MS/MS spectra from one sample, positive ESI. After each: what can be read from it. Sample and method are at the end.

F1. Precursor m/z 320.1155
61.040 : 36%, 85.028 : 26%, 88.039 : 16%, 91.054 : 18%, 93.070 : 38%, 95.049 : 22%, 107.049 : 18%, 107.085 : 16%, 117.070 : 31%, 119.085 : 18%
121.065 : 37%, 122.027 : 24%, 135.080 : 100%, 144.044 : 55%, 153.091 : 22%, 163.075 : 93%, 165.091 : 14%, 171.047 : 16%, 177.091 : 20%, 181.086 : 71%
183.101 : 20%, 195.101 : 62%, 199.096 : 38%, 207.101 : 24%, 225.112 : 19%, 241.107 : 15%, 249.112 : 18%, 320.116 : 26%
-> Likely formula C13H21NO6S ([M+H]+, ion C13H22NO6S+). (p = 0.93). Elutes at 2.3 min.
Peak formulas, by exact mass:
85.028: C4H5O2+
88.039: C3H6NO2+
91.054: C7H7+
93.070: C7H9+
95.049: C6H7O+
107.049: C7H7O+
107.085: C8H11+
117.070: C9H9+
119.085: C9H11+
121.065: C8H9O+
122.027: C3H8NO2S+
135.080: C9H11O+
144.044: C9H6NO+
153.091: C9H13O2+
163.075: C10H11O2+
165.091: C10H13O2+
171.047: C8H11O2S+
177.091: C11H13O2+
181.086: C10H13O3+
183.101: C10H15O3+
195.101: C11H15O3+
199.096: C10H15O4+
207.101: C12H15O3+
225.112: C12H17O4+
241.107: C12H17O5+
320.116: C13H22NO6S+ precursor

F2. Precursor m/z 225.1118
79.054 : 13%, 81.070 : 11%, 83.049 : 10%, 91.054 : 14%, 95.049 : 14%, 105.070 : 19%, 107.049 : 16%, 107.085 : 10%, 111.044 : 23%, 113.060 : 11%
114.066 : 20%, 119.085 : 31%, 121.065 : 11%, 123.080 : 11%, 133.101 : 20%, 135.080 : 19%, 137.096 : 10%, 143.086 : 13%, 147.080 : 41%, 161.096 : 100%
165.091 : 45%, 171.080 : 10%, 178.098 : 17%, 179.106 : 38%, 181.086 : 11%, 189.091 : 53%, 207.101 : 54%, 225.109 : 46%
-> Ion formula C12H17O4+; adduct and structure open. (p = 1.00). Elutes at 2.3 min.
Peak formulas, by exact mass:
79.054: C6H7+
81.070: C6H9+
83.049: C5H7O+
91.054: C7H7+
95.049: C6H7O+
105.070: C8H9+
107.049: C7H7O+
107.085: C8H11+
111.044: C6H7O2+
113.060: C6H9O2+
119.085: C9H11+
121.065: C8H9O+
123.080: C8H11O+
133.101: C10H13+
135.080: C9H11O+
137.096: C9H13O+
143.086: C11H11+
147.080: C10H11O+
161.096: C11H13O+
165.091: C10H13O2+
171.080: C12H11O+
178.098: C11H14O2+•
179.106: C11H15O2+
181.086: C10H13O3+
189.091: C12H13O2+
207.101: C12H15O3+

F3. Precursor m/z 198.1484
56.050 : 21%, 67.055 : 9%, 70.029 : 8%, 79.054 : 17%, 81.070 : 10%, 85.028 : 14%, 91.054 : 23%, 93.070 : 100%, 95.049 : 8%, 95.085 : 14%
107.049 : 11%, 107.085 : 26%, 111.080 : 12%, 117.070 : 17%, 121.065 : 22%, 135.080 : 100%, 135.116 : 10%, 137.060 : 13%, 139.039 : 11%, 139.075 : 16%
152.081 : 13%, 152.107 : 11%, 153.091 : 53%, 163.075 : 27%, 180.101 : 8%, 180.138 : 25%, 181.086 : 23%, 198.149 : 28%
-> Ion formula C11H20NO2+; adduct and structure open. (p = 0.92). Elutes at 2.3 min.
Peak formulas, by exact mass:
56.050: C3H6N+
67.055: C5H7+
70.029: C3H4NO+
79.054: C6H7+
81.070: C6H9+
85.028: C4H5O2+
91.054: C7H7+
93.070: C7H9+
95.049: C6H7O+
95.085: C7H11+
107.049: C7H7O+
107.085: C8H11+
111.080: C7H11O+
117.070: C9H9+
121.065: C8H9O+
135.080: C9H11O+
135.116: C10H15+
139.075: C8H11O2+
152.107: C9H14NO+
153.091: C9H13O2+
180.138: C11H18NO+
198.149: C11H20NO2+ precursor

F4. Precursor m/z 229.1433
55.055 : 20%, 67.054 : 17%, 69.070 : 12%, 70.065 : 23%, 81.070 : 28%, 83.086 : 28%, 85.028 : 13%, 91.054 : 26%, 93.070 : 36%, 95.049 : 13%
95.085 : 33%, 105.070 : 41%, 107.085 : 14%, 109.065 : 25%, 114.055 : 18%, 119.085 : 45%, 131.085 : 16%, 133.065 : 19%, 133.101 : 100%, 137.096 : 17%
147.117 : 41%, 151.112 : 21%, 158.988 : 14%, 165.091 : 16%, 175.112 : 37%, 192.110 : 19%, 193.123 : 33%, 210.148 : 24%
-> Formula C12H20O4 ([M+H]+), rings plus double bonds: 3. No structure assigned. Elutes at 2.7 min.
Peak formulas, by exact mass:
55.055: C4H7+
67.054: C5H7+
69.070: C5H9+
81.070: C6H9+
83.086: C6H11+
85.028: C4H5O2+
91.054: C7H7+
93.070: C7H9+
95.049: C6H7O+
95.085: C7H11+
105.070: C8H9+
107.085: C8H11+
109.065: C7H9O+
119.085: C9H11+
131.085: C10H11+
133.065: C9H9O+
133.101: C10H13+
137.096: C9H13O+
147.117: C11H15+
151.112: C10H15O+
165.091: C10H13O2+
175.112: C12H15O+
193.123: C12H17O2+

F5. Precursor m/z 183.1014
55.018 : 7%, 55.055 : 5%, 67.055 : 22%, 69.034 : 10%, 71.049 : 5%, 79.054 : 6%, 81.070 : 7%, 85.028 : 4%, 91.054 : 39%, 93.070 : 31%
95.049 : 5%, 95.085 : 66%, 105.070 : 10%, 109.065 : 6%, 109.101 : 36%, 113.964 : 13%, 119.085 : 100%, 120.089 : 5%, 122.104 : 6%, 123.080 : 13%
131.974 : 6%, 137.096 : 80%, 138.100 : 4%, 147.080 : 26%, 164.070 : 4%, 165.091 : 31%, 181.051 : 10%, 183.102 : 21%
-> Ion formula C10H15O3+; adduct and structure open. (p = 1.00). Elutes at 2.7 min.
Peak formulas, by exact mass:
55.018: C3H3O+
55.055: C4H7+
67.055: C5H7+
69.034: C4H5O+
71.049: C4H7O+
79.054: C6H7+
81.070: C6H9+
91.054: C7H7+
93.070: C7H9+
95.049: C6H7O+
95.085: C7H11+
105.070: C8H9+
109.065: C7H9O+
109.101: C8H13+
119.085: C9H11+
123.080: C8H11O+
137.096: C9H13O+
147.080: C10H11O+
165.091: C10H13O2+
183.102: C10H15O3+ precursor

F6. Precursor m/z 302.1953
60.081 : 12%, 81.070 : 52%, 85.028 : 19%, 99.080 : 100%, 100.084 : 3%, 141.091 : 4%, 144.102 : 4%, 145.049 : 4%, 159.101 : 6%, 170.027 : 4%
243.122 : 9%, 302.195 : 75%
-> Likely formula C15H27NO5 ([M+H]+, ion C15H28NO5+). (p = 0.93). Elutes at 2.4 min.
Possible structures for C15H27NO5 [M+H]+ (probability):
CC1CCCC(CC(=O)OC(CC(=O)[O-])C[N+](C)(C)C)O1 (in silico), p=0.12
CCC1CCC(CC(=O)OC(CC(=O)[O-])C[N+](C)(C)C)O1 (in silico), p=0.03
something else, p=0.85
Peak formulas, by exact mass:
60.081: C3H10N+
81.070: C6H9+
85.028: C4H5O2+
99.080: C6H11O+
144.102: C7H14NO2+
159.101: C8H15O3+
243.122: C12H19O5+
302.195: C15H28NO5+ precursor

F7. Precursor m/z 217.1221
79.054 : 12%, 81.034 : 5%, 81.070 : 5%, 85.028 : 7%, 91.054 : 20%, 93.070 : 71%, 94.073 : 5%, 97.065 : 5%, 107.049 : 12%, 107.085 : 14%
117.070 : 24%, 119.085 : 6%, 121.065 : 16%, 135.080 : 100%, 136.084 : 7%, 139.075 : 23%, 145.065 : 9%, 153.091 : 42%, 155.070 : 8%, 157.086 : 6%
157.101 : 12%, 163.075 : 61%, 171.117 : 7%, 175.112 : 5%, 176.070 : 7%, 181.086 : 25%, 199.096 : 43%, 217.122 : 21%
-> Ion formula C14H17O2+; adduct and structure open. (p = 0.94). Elutes at 2.4 min.
Peak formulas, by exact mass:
79.054: C6H7+
81.034: C5H5O+
81.070: C6H9+
85.028: C4H5O2+
91.054: C7H7+
93.070: C7H9+
97.065: C6H9O+
107.049: C7H7O+
107.085: C8H11+
117.070: C9H9+
119.085: C9H11+
121.065: C8H9O+
135.080: C9H11O+
139.075: C8H11O2+
145.065: C10H9O+
153.091: C9H13O2+
157.101: C12H13+
163.075: C10H11O2+
171.117: C13H15+
175.112: C12H15O+
217.122: C14H17O2+ precursor

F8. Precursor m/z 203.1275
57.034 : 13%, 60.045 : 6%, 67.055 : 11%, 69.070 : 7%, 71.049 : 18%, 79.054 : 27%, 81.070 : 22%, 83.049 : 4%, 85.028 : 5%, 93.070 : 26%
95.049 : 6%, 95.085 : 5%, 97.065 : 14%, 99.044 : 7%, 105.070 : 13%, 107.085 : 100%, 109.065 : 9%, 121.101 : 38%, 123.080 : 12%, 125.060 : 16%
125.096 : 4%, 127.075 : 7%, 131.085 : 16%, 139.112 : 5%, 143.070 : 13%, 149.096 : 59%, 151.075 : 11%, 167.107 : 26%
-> Likely formula C10H18O4 ([M+H]+, ion C10H19O4+). (p = 0.96). Elutes at 2.2 min.
Peak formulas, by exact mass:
57.034: C3H5O+
67.055: C5H7+
69.070: C5H9+
71.049: C4H7O+
79.054: C6H7+
81.070: C6H9+
83.049: C5H7O+
85.028: C4H5O2+
93.070: C7H9+
95.049: C6H7O+
95.085: C7H11+
97.065: C6H9O+
99.044: C5H7O2+
105.070: C8H9+
107.085: C8H11+
109.065: C7H9O+
121.101: C9H13+
123.080: C8H11O+
125.060: C7H9O2+
125.096: C8H13O+
127.075: C7H11O2+
131.085: C10H11+
139.112: C9H15O+
143.070: C7H11O3+
149.096: C10H13O+
151.075: C9H11O2+
167.107: C10H15O2+

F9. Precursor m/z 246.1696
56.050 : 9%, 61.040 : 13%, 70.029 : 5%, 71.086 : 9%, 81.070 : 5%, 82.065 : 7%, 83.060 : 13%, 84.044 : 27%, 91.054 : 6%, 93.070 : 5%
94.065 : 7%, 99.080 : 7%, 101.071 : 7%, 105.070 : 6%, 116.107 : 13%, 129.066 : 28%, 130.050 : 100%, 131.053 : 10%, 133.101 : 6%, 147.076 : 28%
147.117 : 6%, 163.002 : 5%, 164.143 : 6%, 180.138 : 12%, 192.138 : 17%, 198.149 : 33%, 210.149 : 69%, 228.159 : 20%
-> Ion formula C12H24NO4+; adduct and structure open. (p = 0.99). Elutes at 2.2 min.
Peak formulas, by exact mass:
56.050: C3H6N+
70.029: C3H4NO+
71.086: C5H11+
81.070: C6H9+
82.065: C5H8N+
84.044: C4H6NO+
91.054: C7H7+
93.070: C7H9+
94.065: C6H8N+
99.080: C6H11O+
105.070: C8H9+
116.107: C6H14NO+
130.050: C5H8NO3+
133.101: C10H13+
147.117: C11H15+
164.143: C11H18N+
180.138: C11H18NO+
192.138: C12H18NO+
198.149: C11H20NO2+
210.149: C12H20NO2+
228.159: C12H22NO3+

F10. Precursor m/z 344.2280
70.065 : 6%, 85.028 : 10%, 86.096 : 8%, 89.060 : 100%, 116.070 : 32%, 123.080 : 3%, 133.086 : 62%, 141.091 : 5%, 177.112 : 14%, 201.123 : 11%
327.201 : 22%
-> Ion formula C14H34NO8+; adduct and structure open. Class: Organooxygen compounds. (p = 1.00). Elutes at 2.2 min.
Peak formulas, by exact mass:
85.028: C4H5O2+
89.060: C4H9O2+
133.086: C6H13O3+
141.091: C8H13O2+
177.112: C8H17O4+
327.201: C14H31O8+

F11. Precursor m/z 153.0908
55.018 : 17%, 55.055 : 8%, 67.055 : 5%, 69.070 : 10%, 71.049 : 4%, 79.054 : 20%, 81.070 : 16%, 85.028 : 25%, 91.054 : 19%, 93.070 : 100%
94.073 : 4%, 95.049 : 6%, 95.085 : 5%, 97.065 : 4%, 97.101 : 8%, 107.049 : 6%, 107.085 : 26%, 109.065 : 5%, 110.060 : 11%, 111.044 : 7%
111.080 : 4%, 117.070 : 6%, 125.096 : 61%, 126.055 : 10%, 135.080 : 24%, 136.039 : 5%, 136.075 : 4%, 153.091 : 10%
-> Ion formula C9H13O2+; adduct and structure open. (p = 1.00). Elutes at 2.7 min.
Peak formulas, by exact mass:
55.018: C3H3O+
55.055: C4H7+
67.055: C5H7+
69.070: C5H9+
71.049: C4H7O+
79.054: C6H7+
81.070: C6H9+
85.028: C4H5O2+
91.054: C7H7+
93.070: C7H9+
95.049: C6H7O+
95.085: C7H11+
97.101: C7H13+
107.049: C7H7O+
107.085: C8H11+
109.065: C7H9O+
111.044: C6H7O2+
117.070: C9H9+
125.096: C8H13O+
135.080: C9H11O+
153.091: C9H13O2+ precursor

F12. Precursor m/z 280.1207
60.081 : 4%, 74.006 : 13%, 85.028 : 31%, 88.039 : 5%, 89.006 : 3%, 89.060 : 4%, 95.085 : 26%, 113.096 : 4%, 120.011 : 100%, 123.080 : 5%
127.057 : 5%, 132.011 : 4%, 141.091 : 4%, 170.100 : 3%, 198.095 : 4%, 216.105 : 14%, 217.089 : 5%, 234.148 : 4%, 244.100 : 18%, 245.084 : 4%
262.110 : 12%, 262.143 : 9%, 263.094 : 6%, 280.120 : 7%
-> Likely formula C11H21NO5S ([M+H]+, ion C11H22NO5S+). (p = 0.89). Elutes at 2.2 min.
Possible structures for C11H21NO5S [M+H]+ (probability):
CCCCCC(O)C(SCC(N)C(=O)O)C(=O)O (in silico), p=0.15
something else, p=0.85
Peak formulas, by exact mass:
74.006: C2H4NS+
85.028: C4H5O2+
88.039: C3H6NO2+
89.060: C4H9O2+
95.085: C7H11+
113.096: C7H13O+
120.011: C3H6NO2S+
123.080: C8H11O+
127.057: C7H11S+
198.095: C10H16NOS+
216.105: C10H18NO2S+
217.089: C10H17O3S+
244.100: C11H18NO3S+
245.084: C11H17O4S+
262.110: C11H20NO4S+
263.094: C11H19O5S+
280.120: C11H22NO5S+ precursor

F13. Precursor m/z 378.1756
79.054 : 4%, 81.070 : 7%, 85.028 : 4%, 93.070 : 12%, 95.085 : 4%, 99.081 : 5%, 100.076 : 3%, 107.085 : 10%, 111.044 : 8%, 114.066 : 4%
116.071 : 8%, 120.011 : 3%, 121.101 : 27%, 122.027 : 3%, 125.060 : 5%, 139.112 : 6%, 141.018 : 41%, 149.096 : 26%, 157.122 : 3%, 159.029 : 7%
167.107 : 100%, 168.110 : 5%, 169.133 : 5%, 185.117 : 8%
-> Likely formula C16H24O9 ([M+NH4]+, ion C16H28NO9+). (p = 0.95). Elutes at 2.6 min.
Peak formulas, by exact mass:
81.070: C6H9+
93.070: C7H9+
95.085: C7H11+
99.081: C6H11O+
107.085: C8H11+
111.044: C6H7O2+
121.101: C9H13+
125.060: C7H9O2+
139.112: C9H15O+
141.018: C6H5O4+
149.096: C10H13O+
159.029: C6H7O5+
167.107: C10H15O2+
185.117: C10H17O3+

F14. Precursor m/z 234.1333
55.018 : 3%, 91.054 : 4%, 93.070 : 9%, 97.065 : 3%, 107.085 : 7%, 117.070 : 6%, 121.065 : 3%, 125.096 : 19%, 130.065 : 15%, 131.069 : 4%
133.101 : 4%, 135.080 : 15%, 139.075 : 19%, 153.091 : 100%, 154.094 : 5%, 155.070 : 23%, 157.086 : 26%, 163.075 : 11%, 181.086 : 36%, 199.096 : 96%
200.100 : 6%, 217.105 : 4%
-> Likely formula C10H16O5 ([M+NH4]+, ion C10H20NO5+). (p = 0.93). Elutes at 2.5 min.
Peak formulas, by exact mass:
93.070: C7H9+
107.085: C8H11+
117.070: C9H9+
125.096: C8H13O+
135.080: C9H11O+
139.075: C8H11O2+
153.091: C9H13O2+
155.070: C8H11O3+
157.086: C8H13O3+
163.075: C10H11O2+
181.086: C10H13O3+
199.096: C10H15O4+

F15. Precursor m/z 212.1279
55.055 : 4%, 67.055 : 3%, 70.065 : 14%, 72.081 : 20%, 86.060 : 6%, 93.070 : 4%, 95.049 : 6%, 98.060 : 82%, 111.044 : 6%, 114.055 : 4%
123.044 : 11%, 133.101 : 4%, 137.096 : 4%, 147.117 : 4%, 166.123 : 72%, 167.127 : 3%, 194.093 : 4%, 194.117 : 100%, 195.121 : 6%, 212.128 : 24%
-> Likely formula C11H17NO3 ([M+H]+, ion C11H18NO3+). (p = 0.97). Elutes at 2.7 min.
Peak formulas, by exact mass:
55.055: C4H7+
70.065: C4H8N+
72.081: C4H10N+
86.060: C4H8NO+
95.049: C6H7O+
98.060: C5H8NO+
111.044: C6H7O2+
114.055: C5H8NO2+
123.044: C7H7O2+
133.101: C10H13+
137.096: C9H13O+
166.123: C10H16NO+
194.117: C11H16NO2+
212.128: C11H18NO3+ precursor

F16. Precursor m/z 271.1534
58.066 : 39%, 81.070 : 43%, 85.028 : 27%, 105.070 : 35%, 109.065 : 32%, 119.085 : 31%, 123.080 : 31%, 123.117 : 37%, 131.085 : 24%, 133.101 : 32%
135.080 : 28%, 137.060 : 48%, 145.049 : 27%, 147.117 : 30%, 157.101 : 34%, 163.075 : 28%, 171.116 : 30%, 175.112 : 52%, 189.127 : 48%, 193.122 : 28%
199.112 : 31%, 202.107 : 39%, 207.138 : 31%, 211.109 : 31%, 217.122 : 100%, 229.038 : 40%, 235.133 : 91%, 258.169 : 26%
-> Likely formula C14H22O5 ([M+H]+, ion C14H23O5+). (p = 0.96). Elutes at 2.4 min.
Peak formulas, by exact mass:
81.070: C6H9+
85.028: C4H5O2+
105.070: C8H9+
109.065: C7H9O+
119.085: C9H11+
123.080: C8H11O+
123.117: C9H15+
131.085: C10H11+
133.101: C10H13+
135.080: C9H11O+
137.060: C8H9O2+
145.049: C6H9O4+
147.117: C11H15+
157.101: C12H13+
171.116: C13H15+
175.112: C12H15O+
189.127: C13H17O+
193.122: C12H17O2+
199.112: C14H15O+
207.138: C13H19O2+
217.122: C14H17O2+
235.133: C14H19O3+

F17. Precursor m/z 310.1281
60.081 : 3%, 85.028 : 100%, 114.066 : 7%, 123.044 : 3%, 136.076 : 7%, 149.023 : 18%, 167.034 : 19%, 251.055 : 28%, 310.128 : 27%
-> Ion formula C15H20NO6+; adduct and structure open. (p = 0.94). Elutes at 2.3 min.
Peak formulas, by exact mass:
85.028: C4H5O2+
136.076: C8H10NO+
149.023: C8H5O3+
167.034: C8H7O4+
251.055: C12H11O6+
310.128: C15H20NO6+ precursor

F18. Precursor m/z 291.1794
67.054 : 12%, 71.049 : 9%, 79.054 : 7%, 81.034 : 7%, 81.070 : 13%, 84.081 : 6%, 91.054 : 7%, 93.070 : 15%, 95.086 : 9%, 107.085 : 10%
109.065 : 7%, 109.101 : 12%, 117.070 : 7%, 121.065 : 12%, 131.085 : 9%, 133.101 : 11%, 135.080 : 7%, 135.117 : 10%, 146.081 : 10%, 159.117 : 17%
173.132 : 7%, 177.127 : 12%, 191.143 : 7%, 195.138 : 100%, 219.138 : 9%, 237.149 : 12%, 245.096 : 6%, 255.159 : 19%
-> Likely formula C14H26O6 ([M+H]+, ion C14H27O6+). (p = 0.91). Elutes at 2.6 min.
Peak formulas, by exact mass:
67.054: C5H7+
71.049: C4H7O+
79.054: C6H7+
81.034: C5H5O+
81.070: C6H9+
91.054: C7H7+
93.070: C7H9+
95.086: C7H11+
107.085: C8H11+
109.065: C7H9O+
109.101: C8H13+
117.070: C9H9+
121.065: C8H9O+
131.085: C10H11+
133.101: C10H13+
135.080: C9H11O+
135.117: C10H15+
159.117: C12H15+
173.132: C13H17+
177.127: C12H17O+
191.143: C13H19O+
195.138: C12H19O2+
219.138: C14H19O2+
237.149: C14H21O3+
255.159: C14H23O4+

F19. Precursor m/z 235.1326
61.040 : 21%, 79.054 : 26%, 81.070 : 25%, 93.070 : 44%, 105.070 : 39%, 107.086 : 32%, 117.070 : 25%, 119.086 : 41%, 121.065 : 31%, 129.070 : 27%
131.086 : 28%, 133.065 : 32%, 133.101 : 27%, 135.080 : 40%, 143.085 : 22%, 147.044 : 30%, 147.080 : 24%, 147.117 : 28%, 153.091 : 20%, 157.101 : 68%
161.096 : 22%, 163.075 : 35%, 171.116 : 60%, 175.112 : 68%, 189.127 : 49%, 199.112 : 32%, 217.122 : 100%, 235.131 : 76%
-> Level 3: related to the [M+H]+ ion of Damsin, C=C1C(=O)OC2C1CCC(C)C1CCC(=O)C12C, with -CH2 (-14.0157 Da). Likely C14H18O3, observed as [M+H]+. The formula is firmer than the structure. Co-elutes with F16, which gives this ion as a fragment: possibly formed in the source. Elutes at 2.4 min.
Peak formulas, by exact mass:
79.054: C6H7+
81.070: C6H9+
93.070: C7H9+
105.070: C8H9+
107.086: C8H11+
117.070: C9H9+
119.086: C9H11+
121.065: C8H9O+
129.070: C10H9+
131.086: C10H11+
133.065: C9H9O+
133.101: C10H13+
135.080: C9H11O+
143.085: C11H11+
147.044: C9H7O2+
147.080: C10H11O+
147.117: C11H15+
157.101: C12H13+
161.096: C11H13O+
171.116: C13H15+
175.112: C12H15O+
189.127: C13H17O+
199.112: C14H15O+
217.122: C14H17O2+
235.131: C14H19O3+ precursor

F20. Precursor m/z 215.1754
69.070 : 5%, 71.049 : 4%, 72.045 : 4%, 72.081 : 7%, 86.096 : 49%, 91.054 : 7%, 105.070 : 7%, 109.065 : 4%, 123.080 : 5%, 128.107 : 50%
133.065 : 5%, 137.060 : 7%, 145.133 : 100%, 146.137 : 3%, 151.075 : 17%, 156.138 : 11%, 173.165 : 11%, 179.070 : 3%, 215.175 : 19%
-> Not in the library, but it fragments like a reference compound (CCC(=O)NCCCCCNC(C)=O) offset by +14.0157 = +CH2. Formula C11H22N2O2, [M+H]+. Probably one more CH2 (methylated form or homolog); the site is not known. The link is tentative. Elutes at 2.2 min.
Peak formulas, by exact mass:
69.070: C5H9+
71.049: C4H7O+
72.045: C3H6NO+
72.081: C4H10N+
86.096: C5H12N+
109.065: C7H9O+
128.107: C7H14NO+
145.133: C7H17N2O+
156.138: C9H18NO+
173.165: C9H21N2O+
215.175: C11H23N2O2+ precursor

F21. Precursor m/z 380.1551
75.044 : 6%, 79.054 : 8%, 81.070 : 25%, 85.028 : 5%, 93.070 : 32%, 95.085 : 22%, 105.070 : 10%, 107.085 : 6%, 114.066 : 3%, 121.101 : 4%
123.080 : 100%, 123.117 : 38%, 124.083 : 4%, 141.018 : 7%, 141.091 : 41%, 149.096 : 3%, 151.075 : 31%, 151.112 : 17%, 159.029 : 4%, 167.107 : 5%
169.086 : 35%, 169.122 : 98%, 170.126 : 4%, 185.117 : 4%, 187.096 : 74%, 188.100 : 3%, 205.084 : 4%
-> Likely formula C15H22O10 ([M+NH4]+, ion C15H26NO10+). (p = 0.88). Elutes at 2.4 min.
Peak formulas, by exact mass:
75.044: C3H7O2+
79.054: C6H7+
81.070: C6H9+
85.028: C4H5O2+
93.070: C7H9+
95.085: C7H11+
105.070: C8H9+
107.085: C8H11+
123.080: C8H11O+
123.117: C9H15+
141.018: C6H5O4+
141.091: C8H13O2+
151.075: C9H11O2+
151.112: C10H15O+
167.107: C10H15O2+
169.086: C9H13O3+
169.122: C10H17O2+
185.117: C10H17O3+
187.096: C9H15O4+

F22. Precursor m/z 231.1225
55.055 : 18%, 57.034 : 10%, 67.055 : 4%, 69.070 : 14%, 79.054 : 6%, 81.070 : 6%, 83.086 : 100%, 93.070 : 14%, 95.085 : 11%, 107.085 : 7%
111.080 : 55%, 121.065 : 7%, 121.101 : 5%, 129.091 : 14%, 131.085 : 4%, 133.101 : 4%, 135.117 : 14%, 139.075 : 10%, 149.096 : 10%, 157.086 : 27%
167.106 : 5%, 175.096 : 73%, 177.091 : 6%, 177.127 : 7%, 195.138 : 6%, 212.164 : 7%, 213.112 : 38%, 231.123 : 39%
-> Level 3: related to the [M+H]+ ion of Suberyl glycine, O=C(O)CCCCCCC(O)=NCC(=O)O, with +CH -N (-0.9952 Da). Formula C11H18O5, [M+H]+. Treat the relationship as a lead only. Elutes at 2.6 min.
Peak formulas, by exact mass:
55.055: C4H7+
67.055: C5H7+
69.070: C5H9+
79.054: C6H7+
81.070: C6H9+
83.086: C6H11+
93.070: C7H9+
95.085: C7H11+
111.080: C7H11O+
121.065: C8H9O+
129.091: C7H13O2+
139.075: C8H11O2+
149.096: C10H13O+
157.086: C8H13O3+
167.106: C10H15O2+
175.096: C8H15O4+
213.112: C11H17O4+
231.123: C11H19O5+ precursor

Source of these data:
Sample origin: Homo sapiens
Mass spectrometer: Q Exactive
Method: C18 RP-UHPLC, positive mode, Q Exactive
Clinical group: no diabetes, overweight
Material: urine
Title: IIN - Seed Urine Data
Repository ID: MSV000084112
